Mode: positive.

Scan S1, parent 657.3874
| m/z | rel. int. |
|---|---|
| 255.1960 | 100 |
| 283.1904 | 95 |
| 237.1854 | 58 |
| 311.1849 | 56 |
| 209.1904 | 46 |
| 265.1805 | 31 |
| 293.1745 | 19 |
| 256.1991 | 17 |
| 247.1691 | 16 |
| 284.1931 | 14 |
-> Ion formula C34H57O12+; adduct and structure open. It comes off at 565 s.
Annotated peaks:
  m/z 311.1849 C17H27O5+
  m/z 293.1745 C17H25O4+
  m/z 283.1904 C16H27O4+
  m/z 265.1805 C16H25O3+
  m/z 255.1960 C15H27O3+
  m/z 247.1691 C16H23O2+
  m/z 237.1854 C15H25O2+
  m/z 209.1904 C14H25O+

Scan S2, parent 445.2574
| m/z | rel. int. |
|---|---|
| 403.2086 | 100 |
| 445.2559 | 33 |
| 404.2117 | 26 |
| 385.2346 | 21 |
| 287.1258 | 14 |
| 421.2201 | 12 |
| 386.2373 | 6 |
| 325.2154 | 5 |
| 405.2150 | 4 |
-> Likely formula C24H38O6 ([M+Na]+, ion C24H38NaO6+). It comes off at 568 s.
Annotated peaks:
  m/z 445.2559 C24H38NaO6+ (precursor)
  m/z 403.2086 C21H32NaO6+ loss of C3H6
  m/z 385.2346 C22H34NaO4+ loss of C2H4O2
  m/z 287.1258 C15H20NaO4+ loss of C9H18O2

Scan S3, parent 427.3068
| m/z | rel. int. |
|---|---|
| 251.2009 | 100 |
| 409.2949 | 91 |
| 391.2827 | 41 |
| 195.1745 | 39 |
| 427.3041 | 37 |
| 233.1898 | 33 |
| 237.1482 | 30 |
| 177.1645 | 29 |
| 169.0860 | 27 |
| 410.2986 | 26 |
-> Ion formula C24H43O6+; adduct and structure open. It comes off at 570 s.
Annotated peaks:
  m/z 427.3041 C24H43O6+ (precursor)
  m/z 409.2949 C24H41O5+ loss of H2O
  m/z 251.2009 C16H27O2+ loss of C8H16O4
  m/z 237.1482 C14H21O3+ loss of C10H22O3
  m/z 233.1898 C16H25O+ loss of C8H18O5
  m/z 195.1745 C13H23O+
  m/z 177.1645 C13H21+
  m/z 169.0860 C9H13O3+

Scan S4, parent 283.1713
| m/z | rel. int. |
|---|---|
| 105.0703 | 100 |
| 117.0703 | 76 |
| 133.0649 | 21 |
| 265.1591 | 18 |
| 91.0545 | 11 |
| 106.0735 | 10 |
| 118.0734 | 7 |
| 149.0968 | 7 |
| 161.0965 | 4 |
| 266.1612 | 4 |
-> Likely formula C19H22O2 ([M+H]+, ion C19H23O2+). It comes off at 578 s.
Ranked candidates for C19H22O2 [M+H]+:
  17% 5-hydroxy-1,7-diphenylheptan-3-one, O=C(CCc1ccccc1)CC(O)CCc1ccccc1
  83% something else
Annotated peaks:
  m/z 265.1591 C19H21O+ loss of H2O
  m/z 161.0965 C11H13O+ loss of C8H10O
  m/z 149.0968 C10H13O+ loss of C9H10O
  m/z 133.0649 C9H9O+ loss of C10H14O
  m/z 117.0703 C9H9+ loss of C10H14O2
  m/z 105.0703 C8H9+ loss of C11H14O2
  m/z 91.0545 C7H7+ loss of C12H16O2

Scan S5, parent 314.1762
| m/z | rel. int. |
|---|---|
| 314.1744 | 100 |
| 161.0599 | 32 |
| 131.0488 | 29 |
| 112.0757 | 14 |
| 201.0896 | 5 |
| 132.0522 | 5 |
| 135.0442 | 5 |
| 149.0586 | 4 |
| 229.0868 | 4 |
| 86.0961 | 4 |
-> Ion formula C19H24NO3+; adduct and structure open. It comes off at 585 s.
Annotated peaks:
  m/z 314.1744 C19H24NO3+ (precursor)
  m/z 229.0868 C14H13O3+ loss of C5H11N
  m/z 161.0599 C10H9O2+ loss of C9H15NO
  m/z 135.0442 C8H7O2+ loss of C11H17NO
  m/z 131.0488 C9H7O+ loss of C10H17NO2
  m/z 112.0757 C6H10NO+
  m/z 86.0961 C5H12N+

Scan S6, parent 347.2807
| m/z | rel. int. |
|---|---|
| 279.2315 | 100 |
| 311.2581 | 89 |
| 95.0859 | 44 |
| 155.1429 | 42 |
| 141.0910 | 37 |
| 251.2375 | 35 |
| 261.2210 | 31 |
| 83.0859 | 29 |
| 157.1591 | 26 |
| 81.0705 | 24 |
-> Likely formula C19H38O5 ([M+H]+, ion C19H39O5+). It comes off at 592 s.
Annotated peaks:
  m/z 311.2581 C19H35O3+ loss of 2 H2O
  m/z 279.2315 C18H31O2+ loss of CH8O3
  m/z 261.2210 C18H29O+ loss of CH10O4
  m/z 251.2375 C17H31O+ loss of C2H8O4
  m/z 157.1591 C10H21O+ loss of C9H18O4
  m/z 155.1429 C10H19O+ loss of C9H20O4
  m/z 141.0910 C8H13O2+
  m/z 95.0859 C7H11+
  m/z 83.0859 C6H11+
  m/z 81.0705 C6H9+

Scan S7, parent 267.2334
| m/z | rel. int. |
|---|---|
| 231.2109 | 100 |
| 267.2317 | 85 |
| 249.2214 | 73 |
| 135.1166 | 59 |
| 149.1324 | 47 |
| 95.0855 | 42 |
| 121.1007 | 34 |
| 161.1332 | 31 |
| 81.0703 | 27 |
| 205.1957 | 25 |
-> Ion formula C17H31O2+; adduct and structure open. It comes off at 611 s.
Annotated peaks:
  m/z 267.2317 C17H31O2+ (precursor)
  m/z 249.2214 C17H29O+ loss of H2O
  m/z 231.2109 C17H27+ loss of 2 H2O
  m/z 205.1957 C15H25+ loss of C2H6O2
  m/z 149.1324 C11H17+ loss of C6H14O2
  m/z 135.1166 C10H15+ loss of C7H16O2
  m/z 121.1007 C9H13+ loss of C8H18O2
  m/z 95.0855 C7H11+ loss of C10H20O2
  m/z 81.0703 C6H9+ loss of C11H22O2

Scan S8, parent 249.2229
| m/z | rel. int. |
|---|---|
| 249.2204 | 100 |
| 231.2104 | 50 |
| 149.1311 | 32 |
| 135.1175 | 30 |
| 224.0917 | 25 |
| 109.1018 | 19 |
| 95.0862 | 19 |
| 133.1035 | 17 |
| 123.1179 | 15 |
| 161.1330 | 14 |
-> Ion formula C17H29O+; adduct and structure open. It comes off at 612 s.
Annotated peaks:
  m/z 249.2204 C17H29O+ (precursor)
  m/z 231.2104 C17H27+ loss of H2O
  m/z 161.1330 C12H17+ loss of C5H12O
  m/z 135.1175 C10H15+ loss of C7H14O
  m/z 123.1179 C9H15+ loss of C8H14O
  m/z 109.1018 C8H13+ loss of C9H16O
  m/z 95.0862 C7H11+ loss of C10H18O

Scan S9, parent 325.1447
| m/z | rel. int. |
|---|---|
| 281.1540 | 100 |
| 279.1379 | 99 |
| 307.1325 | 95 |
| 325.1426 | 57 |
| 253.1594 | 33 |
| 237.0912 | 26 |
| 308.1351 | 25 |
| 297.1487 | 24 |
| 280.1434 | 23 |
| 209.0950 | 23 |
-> Ion formula C20H21O4+; adduct and structure open. It comes off at 614 s.
Annotated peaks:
  m/z 325.1426 C20H21O4+ (precursor)
  m/z 307.1325 C20H19O3+ loss of H2O
  m/z 297.1487 C19H21O3+ loss of CO
  m/z 281.1540 C19H21O2+ loss of CO2
  m/z 279.1379 C19H19O2+ loss of CH2O2
  m/z 253.1594 C18H21O+ loss of C2O3
  m/z 237.0912 C16H13O2+ loss of C4H8O2

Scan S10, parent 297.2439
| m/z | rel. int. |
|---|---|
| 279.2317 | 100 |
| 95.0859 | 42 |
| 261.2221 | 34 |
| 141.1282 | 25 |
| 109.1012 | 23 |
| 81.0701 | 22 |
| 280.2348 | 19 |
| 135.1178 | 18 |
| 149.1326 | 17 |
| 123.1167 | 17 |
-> Ion formula C18H33O3+; adduct and structure open. It comes off at 617 s.
Annotated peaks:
  m/z 279.2317 C18H31O2+ loss of H2O
  m/z 261.2221 C18H29O+ loss of 2 H2O
  m/z 149.1326 C11H17+ loss of C7H16O3
  m/z 141.1282 C9H17O+ loss of C9H16O2
  m/z 135.1178 C10H15+ loss of C8H18O3
  m/z 123.1167 C9H15+ loss of C9H18O3
  m/z 109.1012 C8H13+ loss of C10H20O3
  m/z 95.0859 C7H11+
  m/z 81.0701 C6H9+

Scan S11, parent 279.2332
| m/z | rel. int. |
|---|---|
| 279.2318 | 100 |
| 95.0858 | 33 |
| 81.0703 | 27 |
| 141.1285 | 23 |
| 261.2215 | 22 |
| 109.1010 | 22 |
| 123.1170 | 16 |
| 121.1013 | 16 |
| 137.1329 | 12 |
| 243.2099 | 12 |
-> Ion formula C18H31O2+; adduct and structure open. Co-elutes with S10, which gives this ion as a fragment: possibly formed in the source. It comes off at 618 s.
Annotated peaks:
  m/z 279.2318 C18H31O2+ (precursor)
  m/z 261.2215 C18H29O+ loss of H2O
  m/z 243.2099 C18H27+ loss of 2 H2O
  m/z 141.1285 C9H17O+ loss of C9H14O
  m/z 137.1329 C10H17+ loss of C8H14O2
  m/z 123.1170 C9H15+ loss of C9H16O2
  m/z 121.1013 C9H13+ loss of C9H18O2
  m/z 109.1010 C8H13+ loss of C10H18O2
  m/z 95.0858 C7H11+ loss of C11H20O2
  m/z 81.0703 C6H9+ loss of C12H22O2

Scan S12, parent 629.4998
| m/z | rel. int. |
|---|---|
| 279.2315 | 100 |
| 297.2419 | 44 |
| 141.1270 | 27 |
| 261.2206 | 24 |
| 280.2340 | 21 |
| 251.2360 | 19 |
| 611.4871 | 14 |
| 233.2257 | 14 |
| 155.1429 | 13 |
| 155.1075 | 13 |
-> Ion formula C36H69O8+; adduct and structure open. It comes off at 620 s.
Annotated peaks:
  m/z 611.4871 C36H67O7+ loss of H2O
  m/z 297.2419 C18H33O3+
  m/z 279.2315 C18H31O2+
  m/z 261.2206 C18H29O+
  m/z 251.2360 C17H31O+
  m/z 233.2257 C17H29+
  m/z 155.1429 C10H19O+
  m/z 155.1075 C9H15O2+
  m/z 141.1270 C9H17O+

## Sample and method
Mass spectrometer: Maxis II HD Bruker q-TOF
Material: NIH natural products library plate 15
Method: filtering window 7 Da
Dataset: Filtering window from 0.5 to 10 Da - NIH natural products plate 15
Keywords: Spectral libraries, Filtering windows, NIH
